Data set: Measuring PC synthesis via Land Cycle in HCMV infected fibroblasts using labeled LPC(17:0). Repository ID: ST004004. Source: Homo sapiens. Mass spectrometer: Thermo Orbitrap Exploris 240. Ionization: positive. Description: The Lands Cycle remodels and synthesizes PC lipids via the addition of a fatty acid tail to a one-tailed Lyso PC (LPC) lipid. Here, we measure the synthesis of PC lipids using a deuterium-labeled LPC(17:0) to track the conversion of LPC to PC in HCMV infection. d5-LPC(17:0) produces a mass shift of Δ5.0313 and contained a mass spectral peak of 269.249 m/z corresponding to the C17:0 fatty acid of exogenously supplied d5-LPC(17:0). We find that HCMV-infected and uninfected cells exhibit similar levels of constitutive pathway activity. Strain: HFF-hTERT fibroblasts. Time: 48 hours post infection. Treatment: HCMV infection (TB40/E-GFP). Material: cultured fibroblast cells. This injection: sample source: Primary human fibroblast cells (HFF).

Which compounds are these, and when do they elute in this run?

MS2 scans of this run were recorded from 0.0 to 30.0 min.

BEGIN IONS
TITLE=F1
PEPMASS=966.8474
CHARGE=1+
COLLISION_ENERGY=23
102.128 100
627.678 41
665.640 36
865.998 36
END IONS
The ion is C62H112NO6+. RT = 11.39 min.
Peaks: 627.678 C45H87+

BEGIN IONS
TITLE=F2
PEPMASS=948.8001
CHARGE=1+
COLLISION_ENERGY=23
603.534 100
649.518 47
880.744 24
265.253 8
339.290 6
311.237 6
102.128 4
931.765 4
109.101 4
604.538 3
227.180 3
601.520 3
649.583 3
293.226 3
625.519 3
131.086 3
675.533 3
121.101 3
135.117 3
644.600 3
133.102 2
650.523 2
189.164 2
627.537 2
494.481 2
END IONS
[M+NH4]+ of TG 58:8, C61H102O6 (rule-based lipid annotation). RT = 11.99 min.
Peaks: 265.253 C18H33O+ | 311.237 C22H31O+ | 339.290 C21H39O3+ | 603.534 C39H71O4+ | 649.518 C43H69O4+

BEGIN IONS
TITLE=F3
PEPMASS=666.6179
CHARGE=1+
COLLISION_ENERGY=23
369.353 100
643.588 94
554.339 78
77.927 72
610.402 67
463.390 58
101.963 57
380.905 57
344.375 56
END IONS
CE 18:2, C45H76O2, [M+NH4]+; cholesteryl ester by its class-specific fragments. RT = 11.94 min

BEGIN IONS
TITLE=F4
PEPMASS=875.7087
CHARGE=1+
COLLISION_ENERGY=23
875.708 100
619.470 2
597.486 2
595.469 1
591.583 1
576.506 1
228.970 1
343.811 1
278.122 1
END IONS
Likely formula C55H96O6 ([M+Na]+, ion C55H96NaO6+). RT = 11.41 min.
Peaks: 595.469 C37H64NaO4+ | 619.470 C39H64NaO4+ | 875.708 C55H96NaO6+ precursor

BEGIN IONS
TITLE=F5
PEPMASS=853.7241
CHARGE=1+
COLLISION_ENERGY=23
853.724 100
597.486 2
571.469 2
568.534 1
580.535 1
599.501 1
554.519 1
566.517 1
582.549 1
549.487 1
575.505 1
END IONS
Best ion formula, uncertain: C53H98NaO6+. RT = 11.86 min.
Peaks: 549.487 C35H65O4+ | 571.469 C35H64NaO4+ | 575.505 C37H67O4+ | 597.486 C37H66NaO4+ | 853.724 C53H98NaO6+ precursor

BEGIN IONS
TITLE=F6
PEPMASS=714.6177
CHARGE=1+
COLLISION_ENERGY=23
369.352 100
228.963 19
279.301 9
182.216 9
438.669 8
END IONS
CE 22:6, C49H76O2, [M+NH4]+; cholesteryl ester by its class-specific fragments. RT = 11.72 min.
Peaks: 369.352 C27H45+

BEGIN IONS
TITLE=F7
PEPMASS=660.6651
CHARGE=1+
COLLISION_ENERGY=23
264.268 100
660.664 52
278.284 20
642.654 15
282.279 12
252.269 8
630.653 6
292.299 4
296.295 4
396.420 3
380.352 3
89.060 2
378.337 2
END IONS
The ion is C44H86NO2+. Class: Sphingolipids. RT = 9.75 min.
Peaks: 252.269 C17H34N+ | 264.268 C18H34N+ | 278.284 C19H36N+ | 282.279 C18H36NO+ | 292.299 C20H38N+ | 630.653 C43H84NO+ (loss of CH2O) | 642.654 C44H84NO+ (loss of H2O) | 660.664 C44H86NO2+ precursor

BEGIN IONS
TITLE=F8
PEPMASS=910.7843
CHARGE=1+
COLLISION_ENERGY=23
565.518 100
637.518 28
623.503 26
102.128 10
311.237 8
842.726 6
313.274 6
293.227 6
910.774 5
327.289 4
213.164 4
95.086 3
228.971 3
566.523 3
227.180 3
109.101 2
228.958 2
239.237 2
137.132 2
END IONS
The ion is C58H104NO6+. Class: Glycerolipids. RT = 12.04 min.
Peaks: 293.227 C22H29+ | 311.237 C22H31O+ | 313.274 C19H37O3+ | 327.289 C20H39O3+ | 565.518 C36H69O4+ | 623.503 C41H67O4+ | 637.518 C42H69O4+ | 842.726 C53H96NO6+ (loss of C5H8)

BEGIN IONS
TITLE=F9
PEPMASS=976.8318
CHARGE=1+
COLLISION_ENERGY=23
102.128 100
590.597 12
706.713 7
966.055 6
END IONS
The ion is C63H110NO6+. RT = 10.94 min

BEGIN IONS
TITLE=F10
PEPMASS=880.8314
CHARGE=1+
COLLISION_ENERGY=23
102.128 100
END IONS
The ion is C55H110NO6+. RT = 11.68 min

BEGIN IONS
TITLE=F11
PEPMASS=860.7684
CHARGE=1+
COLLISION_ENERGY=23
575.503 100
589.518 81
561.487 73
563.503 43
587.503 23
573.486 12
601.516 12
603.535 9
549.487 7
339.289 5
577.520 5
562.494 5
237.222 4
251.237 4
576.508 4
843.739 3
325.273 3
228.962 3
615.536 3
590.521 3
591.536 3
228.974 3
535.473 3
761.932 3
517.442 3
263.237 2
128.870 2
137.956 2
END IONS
Lipid: TG 51:3 (C54H98O6, [M+NH4]+). RT = 11.80 min.
Peaks: 237.222 C16H29O+ | 251.237 C17H31O+ | 339.289 C21H39O3+ | 549.487 C35H65O4+ | 561.487 C36H65O4+ | 563.503 C36H67O4+ | 573.486 C37H65O4+ | 575.503 C37H67O4+ | 577.520 C37H69O4+ | 587.503 C38H67O4+ | 589.518 C38H69O4+ | 603.535 C39H71O4+

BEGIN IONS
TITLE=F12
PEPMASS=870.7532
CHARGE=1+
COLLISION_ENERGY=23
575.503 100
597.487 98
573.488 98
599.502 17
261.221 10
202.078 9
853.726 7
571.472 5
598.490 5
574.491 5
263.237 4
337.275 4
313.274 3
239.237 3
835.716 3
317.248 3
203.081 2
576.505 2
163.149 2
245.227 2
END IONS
[M+NH4]+ of TG 52:5, C55H96O6 (rule-based lipid annotation). RT = 11.32 min.
Peaks: 261.221 C18H29O+ | 571.472 C37H63O4+ | 573.488 C37H65O4+ | 575.503 C37H67O4+ | 597.487 C39H65O4+ | 599.502 C39H67O4+ | 853.726 C55H97O6+ (loss of NH3)

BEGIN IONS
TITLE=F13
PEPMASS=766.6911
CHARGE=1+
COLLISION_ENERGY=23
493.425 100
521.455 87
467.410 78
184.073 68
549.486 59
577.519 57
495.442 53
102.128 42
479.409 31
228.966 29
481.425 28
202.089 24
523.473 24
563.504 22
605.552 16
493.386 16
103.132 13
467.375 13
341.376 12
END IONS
The ion is best explained as C47H92NO6+. RT = 10.91 min.
Peaks: 102.128 C6H16N+ | 184.073 C9H12O4+• | 467.410 C29H55O4+ | 479.409 C30H55O4+ | 481.425 C30H57O4+ | 493.425 C31H57O4+ | 495.442 C31H59O4+ | 521.455 C33H61O4+ | 523.473 C33H63O4+ | 549.486 C35H65O4+ | 563.504 C36H67O4+ | 577.519 C37H69O4+

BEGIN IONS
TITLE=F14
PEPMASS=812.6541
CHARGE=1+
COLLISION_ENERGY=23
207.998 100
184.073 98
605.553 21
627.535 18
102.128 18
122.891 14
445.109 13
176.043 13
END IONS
Precursor ion composition C47H91NO7P+; no structure assigned. RT = 10.50 min.
Peaks: 102.128 C6H16N+ | 184.073 C5H15NO4P+

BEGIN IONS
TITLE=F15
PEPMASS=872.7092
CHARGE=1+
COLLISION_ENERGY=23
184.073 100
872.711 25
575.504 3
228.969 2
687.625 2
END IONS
Fragments are those of a phosphatidylcholine. Mass fits PC 42:1, C50H98NO8P, as [M+H]+. RT = 9.69 min.
Peaks: 184.073 C5H15NO4P+ | 872.711 C50H99NO8P+ precursor

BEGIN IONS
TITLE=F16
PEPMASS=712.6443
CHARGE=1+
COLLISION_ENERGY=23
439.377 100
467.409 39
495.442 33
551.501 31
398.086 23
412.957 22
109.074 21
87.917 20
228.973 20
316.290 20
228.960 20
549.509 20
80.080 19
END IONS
[M+NH4]+ of TG 40:0, C43H82O6 (rule-based lipid annotation). RT = 10.36 min.
Peaks: 439.377 C27H51O4+ | 467.409 C29H55O4+ | 495.442 C31H59O4+

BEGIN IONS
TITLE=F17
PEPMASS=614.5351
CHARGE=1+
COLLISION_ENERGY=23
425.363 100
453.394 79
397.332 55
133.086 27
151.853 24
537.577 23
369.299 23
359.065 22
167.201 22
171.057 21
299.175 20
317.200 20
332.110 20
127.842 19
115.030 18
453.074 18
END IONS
Likely formula C36H68O6 ([M+NH4]+, ion C36H72NO6+). Class: Glycerolipids. RT = 10.53 min.
Peaks: 369.299 C22H41O4+ | 397.332 C24H45O4+ | 425.363 C26H49O4+ | 453.394 C28H53O4+
